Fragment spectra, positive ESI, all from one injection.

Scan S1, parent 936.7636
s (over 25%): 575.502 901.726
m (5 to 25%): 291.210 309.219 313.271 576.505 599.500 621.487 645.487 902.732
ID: Unknown. It comes off at 41.7 min.

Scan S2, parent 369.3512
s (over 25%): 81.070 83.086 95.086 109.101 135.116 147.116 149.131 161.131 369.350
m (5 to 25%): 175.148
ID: Ion formula C27H45+; adduct and structure open. Class: Steroids and steroid derivatives. It comes off at 42.1 min.
Peak formulas, by exact mass: 81.070: C6H9+; 83.086: C6H11+; 95.086: C7H11+; 109.101: C8H13+; 135.116: C10H15+; 147.116: C11H15+; 161.131: C12H17+; 175.148: C13H19+; 369.350: C27H45+ precursor

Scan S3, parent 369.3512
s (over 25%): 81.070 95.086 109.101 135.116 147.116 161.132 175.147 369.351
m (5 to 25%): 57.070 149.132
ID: Ion formula C27H45+; adduct and structure open. Class: Steroids and steroid derivatives. It comes off at 42.1 min.
Peak formulas, by exact mass: 57.070: C4H9+; 81.070: C6H9+; 95.086: C7H11+; 109.101: C8H13+; 135.116: C10H15+; 147.116: C11H15+; 149.132: C11H17+; 161.132: C12H17+; 175.147: C13H19+; 369.351: C27H45+ precursor

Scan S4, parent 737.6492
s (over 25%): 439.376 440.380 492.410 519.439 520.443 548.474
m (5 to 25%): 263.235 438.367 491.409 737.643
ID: No annotation. It comes off at 42.2 min.

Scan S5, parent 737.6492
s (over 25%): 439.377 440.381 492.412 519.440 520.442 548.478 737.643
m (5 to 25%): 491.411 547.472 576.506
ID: Unknown. It comes off at 42.3 min.

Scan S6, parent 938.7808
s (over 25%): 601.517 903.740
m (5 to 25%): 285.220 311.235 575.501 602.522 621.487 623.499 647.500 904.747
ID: Not annotated. It comes off at 42.3 min.

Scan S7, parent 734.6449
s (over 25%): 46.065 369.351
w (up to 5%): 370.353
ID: No confident match or formula. It comes off at 42.4 min.

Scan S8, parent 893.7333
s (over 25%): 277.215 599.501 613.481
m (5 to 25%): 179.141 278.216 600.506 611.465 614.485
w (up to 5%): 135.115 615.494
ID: No annotation. It comes off at 42.5 min.

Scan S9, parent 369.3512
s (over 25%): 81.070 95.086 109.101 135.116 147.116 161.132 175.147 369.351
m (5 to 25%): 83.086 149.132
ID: Ion formula C27H45+; adduct and structure open. Class: Steroids and steroid derivatives. It comes off at 42.6 min.
Peak formulas, by exact mass: 81.070: C6H9+; 83.086: C6H11+; 95.086: C7H11+; 109.101: C8H13+; 135.116: C10H15+; 147.116: C11H15+; 149.132: C11H17+; 161.132: C12H17+; 175.147: C13H19+; 369.351: C27H45+ precursor

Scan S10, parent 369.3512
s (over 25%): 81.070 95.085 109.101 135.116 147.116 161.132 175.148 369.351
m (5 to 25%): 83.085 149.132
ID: Ion formula C27H45+; adduct and structure open. Class: Steroids and steroid derivatives. It comes off at 42.6 min.
Peak formulas, by exact mass: 81.070: C6H9+; 83.085: C6H11+; 95.085: C7H11+; 109.101: C8H13+; 135.116: C10H15+; 147.116: C11H15+; 149.132: C11H17+; 161.132: C12H17+; 175.148: C13H19+; 369.351: C27H45+ precursor

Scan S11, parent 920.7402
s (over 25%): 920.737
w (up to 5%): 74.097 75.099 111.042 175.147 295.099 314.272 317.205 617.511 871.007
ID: Not annotated. It comes off at 42.7 min.

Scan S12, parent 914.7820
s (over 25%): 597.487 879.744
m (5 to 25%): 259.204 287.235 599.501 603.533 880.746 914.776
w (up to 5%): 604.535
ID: Ion C57H104NO7+, likely [M+NH4]+ of C57H100O7; structure open. Class: Glycerolipids. It comes off at 42.9 min.
Peak formulas, by exact mass: 259.204: C18H27O+; 287.235: C20H31O+; 597.487: C39H65O4+; 599.501: C39H67O4+; 603.533: C39H71O4+; 879.744: C57H99O6+ (H2O + NH3 lost); 914.776: C57H104NO7+ precursor

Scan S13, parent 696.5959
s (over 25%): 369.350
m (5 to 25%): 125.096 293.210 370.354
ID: No confident match or formula. It comes off at 43.1 min.

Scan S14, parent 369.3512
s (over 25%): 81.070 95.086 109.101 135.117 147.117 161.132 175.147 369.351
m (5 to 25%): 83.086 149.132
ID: Ion formula C27H45+; adduct and structure open. Class: Steroids and steroid derivatives. It comes off at 43.2 min.
Peak formulas, by exact mass: 81.070: C6H9+; 83.086: C6H11+; 95.086: C7H11+; 109.101: C8H13+; 135.117: C10H15+; 147.117: C11H15+; 149.132: C11H17+; 161.132: C12H17+; 175.147: C13H19+; 369.351: C27H45+ precursor

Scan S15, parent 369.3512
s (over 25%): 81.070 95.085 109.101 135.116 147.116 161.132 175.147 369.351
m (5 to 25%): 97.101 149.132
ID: Ion formula C27H45+; adduct and structure open. Class: Steroids and steroid derivatives. It comes off at 43.2 min.
Peak formulas, by exact mass: 81.070: C6H9+; 95.085: C7H11+; 97.101: C7H13+; 109.101: C8H13+; 135.116: C10H15+; 147.116: C11H15+; 149.132: C11H17+; 161.132: C12H17+; 175.147: C13H19+; 369.351: C27H45+ precursor

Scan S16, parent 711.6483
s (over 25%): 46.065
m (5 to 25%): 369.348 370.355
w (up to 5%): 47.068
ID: No confident match or formula. It comes off at 43.2 min.

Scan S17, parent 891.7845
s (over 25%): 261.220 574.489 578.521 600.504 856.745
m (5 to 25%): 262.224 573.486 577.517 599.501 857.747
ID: Not annotated. It comes off at 43.3 min.

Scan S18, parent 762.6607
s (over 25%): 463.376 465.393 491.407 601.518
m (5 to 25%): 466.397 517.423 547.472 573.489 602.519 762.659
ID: Level 3: TG 44:3 | C47H84O6 | [M+NH4]+. It comes off at 43.3 min.
Peak formulas, by exact mass: 463.376: C29H51O4+; 465.393: C29H53O4+; 491.407: C31H55O4+; 517.423: C33H57O4+; 547.472: C35H63O4+; 573.489: C37H65O4+; 601.518: C39H69O4+; 762.659: C47H88NO6+ precursor

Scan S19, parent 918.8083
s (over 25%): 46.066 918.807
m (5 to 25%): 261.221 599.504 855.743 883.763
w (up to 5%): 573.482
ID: Unknown. It comes off at 43.4 min.

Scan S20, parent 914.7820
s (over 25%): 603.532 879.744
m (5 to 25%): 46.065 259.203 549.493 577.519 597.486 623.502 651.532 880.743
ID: Ion C57H104NO7+, likely [M+NH4]+ of C57H100O7; structure open. Class: Glycerolipids. It comes off at 43.5 min.
Peak formulas, by exact mass: 577.519: C37H69O4+; 597.486: C39H65O4+; 603.532: C39H71O4+; 879.744: C57H99O6+ (H2O + NH3 lost)

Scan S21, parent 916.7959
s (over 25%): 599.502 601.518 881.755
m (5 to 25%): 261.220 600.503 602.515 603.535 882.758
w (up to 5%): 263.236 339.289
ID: Ion formula C57H106NO7+; adduct and structure open. Class: Glycerolipids. It comes off at 43.7 min.
Peak formulas, by exact mass: 261.220: C18H29O+; 263.236: C18H31O+; 339.289: C21H39O3+; 599.502: C39H67O4+; 601.518: C39H69O4+; 602.515: C38H68NO4+; 603.535: C39H71O4+; 881.755: C57H101O6+ (H2O + NH3 lost)

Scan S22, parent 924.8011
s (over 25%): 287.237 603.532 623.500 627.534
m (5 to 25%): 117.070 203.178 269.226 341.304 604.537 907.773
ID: Level 3: TG 56:6 | C59H102O6 | [M+NH4]+. Only the total of carbons and double bonds is known. It comes off at 43.7 min.
Peak formulas, by exact mass: 117.070: C9H9+; 203.178: C15H23+; 269.226: C20H29+; 287.237: C20H31O+; 341.304: C21H41O3+; 603.532: C39H71O4+; 623.500: C41H67O4+; 627.534: C41H71O4+; 907.773: C59H103O6+ (NH3 lost)

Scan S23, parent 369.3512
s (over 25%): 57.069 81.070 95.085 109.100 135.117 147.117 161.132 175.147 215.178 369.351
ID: Ion formula C27H45+; adduct and structure open. Class: Steroids and steroid derivatives. It comes off at 43.8 min.
Peak formulas, by exact mass: 57.069: C4H9+; 81.070: C6H9+; 95.085: C7H11+; 109.100: C8H13+; 135.117: C10H15+; 147.117: C11H15+; 161.132: C12H17+; 215.178: C16H23+; 369.351: C27H45+ precursor

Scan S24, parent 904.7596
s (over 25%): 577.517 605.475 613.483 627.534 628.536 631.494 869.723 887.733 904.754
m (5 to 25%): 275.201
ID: Ion formula probably C55H102NO8+. It comes off at 43.8 min.
Peak formulas, by exact mass: 275.201: C18H27O2+; 577.517: C37H69O4+; 605.475: C37H65O6+; 627.534: C41H71O4+; 631.494: C39H67O6+; 869.723: C55H97O7+ (H2O + NH3 lost); 887.733: C55H99O8+ (NH3 lost); 904.754: C55H102NO8+ precursor

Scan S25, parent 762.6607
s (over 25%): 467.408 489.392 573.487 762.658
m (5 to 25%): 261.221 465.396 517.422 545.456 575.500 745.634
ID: Level 3: TG 44:3 | C47H84O6 | [M+NH4]+. Only the total of carbons and double bonds is known. It comes off at 43.9 min.
Peak formulas, by exact mass: 261.221: C18H29O+; 465.396: C29H53O4+; 467.408: C29H55O4+; 489.392: C31H53O4+; 517.422: C33H57O4+; 545.456: C35H61O4+; 573.487: C37H65O4+; 575.500: C37H67O4+; 745.634: C47H85O6+ (NH3 lost); 762.658: C47H88NO6+ precursor

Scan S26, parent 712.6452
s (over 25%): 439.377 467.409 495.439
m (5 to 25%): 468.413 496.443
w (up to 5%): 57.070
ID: Level 3: TG 40:0 | C43H82O6 | [M+NH4]+. It comes off at 44.0 min.
Peak formulas, by exact mass: 57.070: C4H9+; 439.377: C27H51O4+; 467.409: C29H55O4+; 495.439: C31H59O4+

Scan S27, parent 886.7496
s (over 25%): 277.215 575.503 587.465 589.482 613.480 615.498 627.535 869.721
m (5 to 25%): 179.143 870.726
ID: Ion formula probably C55H100NO7+. It comes off at 44.2 min.
Peak formulas, by exact mass: 179.143: C12H19O+; 277.215: C18H29O2+; 575.503: C37H67O4+; 587.465: C37H63O5+; 589.482: C37H65O5+; 613.480: C39H65O5+; 615.498: C39H67O5+; 627.535: C41H71O4+; 869.721: C55H97O7+ (NH3 lost)

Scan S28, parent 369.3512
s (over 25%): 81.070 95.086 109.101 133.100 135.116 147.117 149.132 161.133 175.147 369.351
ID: Ion formula C27H45+; adduct and structure open. Class: Steroids and steroid derivatives. It comes off at 44.3 min.
Peak formulas, by exact mass: 81.070: C6H9+; 95.086: C7H11+; 109.101: C8H13+; 133.100: C10H13+; 135.116: C10H15+; 147.117: C11H15+; 149.132: C11H17+; 161.133: C12H17+; 175.147: C13H19+; 369.351: C27H45+ precursor

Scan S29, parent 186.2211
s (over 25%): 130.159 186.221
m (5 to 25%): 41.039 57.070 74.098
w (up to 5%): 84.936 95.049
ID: Ion formula C12H28N+; adduct and structure open. Class: Organonitrogen compounds. It comes off at 44.3 min.
Peak formulas, by exact mass: 41.039: C3H5+; 57.070: C4H9+; 130.159: C8H20N+ (C4H8 lost); 186.221: C12H28N+ precursor

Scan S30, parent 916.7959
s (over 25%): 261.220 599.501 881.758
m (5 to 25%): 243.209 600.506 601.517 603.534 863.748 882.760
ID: Ion formula probably C57H106NO7+. It comes off at 44.4 min.
Peak formulas, by exact mass: 243.209: C18H27+; 261.220: C18H29O+; 599.501: C39H67O4+; 601.517: C39H69O4+; 603.534: C39H71O4+; 863.748: C57H99O5+ (2 H2O + NH3 lost); 881.758: C57H101O6+ (H2O + NH3 lost)

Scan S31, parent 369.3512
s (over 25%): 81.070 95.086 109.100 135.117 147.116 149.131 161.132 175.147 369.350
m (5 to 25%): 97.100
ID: Ion formula C27H45+; adduct and structure open. Class: Steroids and steroid derivatives. It comes off at 44.4 min.
Peak formulas, by exact mass: 81.070: C6H9+; 95.086: C7H11+; 109.100: C8H13+; 135.117: C10H15+; 147.116: C11H15+; 161.132: C12H17+; 175.147: C13H19+; 369.350: C27H45+ precursor

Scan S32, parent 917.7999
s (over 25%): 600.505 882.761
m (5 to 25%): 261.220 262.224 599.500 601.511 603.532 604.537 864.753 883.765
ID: Unassigned. It comes off at 44.5 min.

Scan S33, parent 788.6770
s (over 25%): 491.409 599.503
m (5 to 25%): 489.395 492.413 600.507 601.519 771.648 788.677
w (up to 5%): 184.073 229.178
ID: triacylglycerol; TG 46:4; C49H86O6; [M+NH4]+. It comes off at 44.5 min.
Peak formulas, by exact mass: 489.395: C31H53O4+; 491.409: C31H55O4+; 599.503: C39H67O4+; 601.519: C39H69O4+; 771.648: C49H87O6+ (NH3 lost); 788.677: C49H90NO6+ precursor

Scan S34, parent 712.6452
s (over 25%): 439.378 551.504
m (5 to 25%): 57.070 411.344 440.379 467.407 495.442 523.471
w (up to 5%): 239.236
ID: triacylglycerol; TG 40:0; C43H82O6; [M+NH4]+. It comes off at 44.6 min.
Peak formulas, by exact mass: 57.070: C4H9+; 239.236: C16H31O+; 411.344: C25H47O4+; 439.378: C27H51O4+; 467.407: C29H55O4+; 495.442: C31H59O4+; 523.471: C33H63O4+; 551.504: C35H67O4+

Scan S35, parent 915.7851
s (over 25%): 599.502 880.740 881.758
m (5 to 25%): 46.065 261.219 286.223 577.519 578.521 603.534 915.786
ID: Unknown. It comes off at 44.6 min.

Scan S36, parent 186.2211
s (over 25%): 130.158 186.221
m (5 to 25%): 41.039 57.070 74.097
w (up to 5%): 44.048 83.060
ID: Ion formula C12H28N+; adduct and structure open. Class: Organonitrogen compounds. It comes off at 44.7 min.
Peak formulas, by exact mass: 41.039: C3H5+; 57.070: C4H9+; 74.097: C4H12N+; 130.158: C8H20N+ (C4H8 lost); 186.221: C12H28N+ precursor

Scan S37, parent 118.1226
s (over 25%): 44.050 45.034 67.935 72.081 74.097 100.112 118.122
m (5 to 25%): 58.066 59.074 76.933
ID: [M+H]+ of N,N-Diethylethanolamine (C6H15NO); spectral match. CCN(CC)CCO. Compound class: Organonitrogen compounds. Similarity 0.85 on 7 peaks. It comes off at 44.7 min.
Peak formulas, by exact mass: 44.050: C2H6N+ (C4H10O lost); 45.034: C2H5O+ (C4H11N lost); 72.081: C4H10N+ (C2H6O lost); 100.112: C6H14N+ (H2O lost); 118.122: C6H16NO+ precursor

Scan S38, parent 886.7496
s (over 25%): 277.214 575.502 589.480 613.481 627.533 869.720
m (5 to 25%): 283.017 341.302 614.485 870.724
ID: Ion formula probably C55H100NO7+. It comes off at 44.8 min.
Peak formulas, by exact mass: 277.214: C18H29O2+; 341.302: C21H41O3+; 575.502: C37H67O4+; 589.480: C37H65O5+; 613.481: C39H65O5+; 627.533: C41H71O4+; 869.720: C55H97O7+ (NH3 lost)

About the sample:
Source: Homo sapiens
MS platform: 6545 Q-TOF LC/MS
Project: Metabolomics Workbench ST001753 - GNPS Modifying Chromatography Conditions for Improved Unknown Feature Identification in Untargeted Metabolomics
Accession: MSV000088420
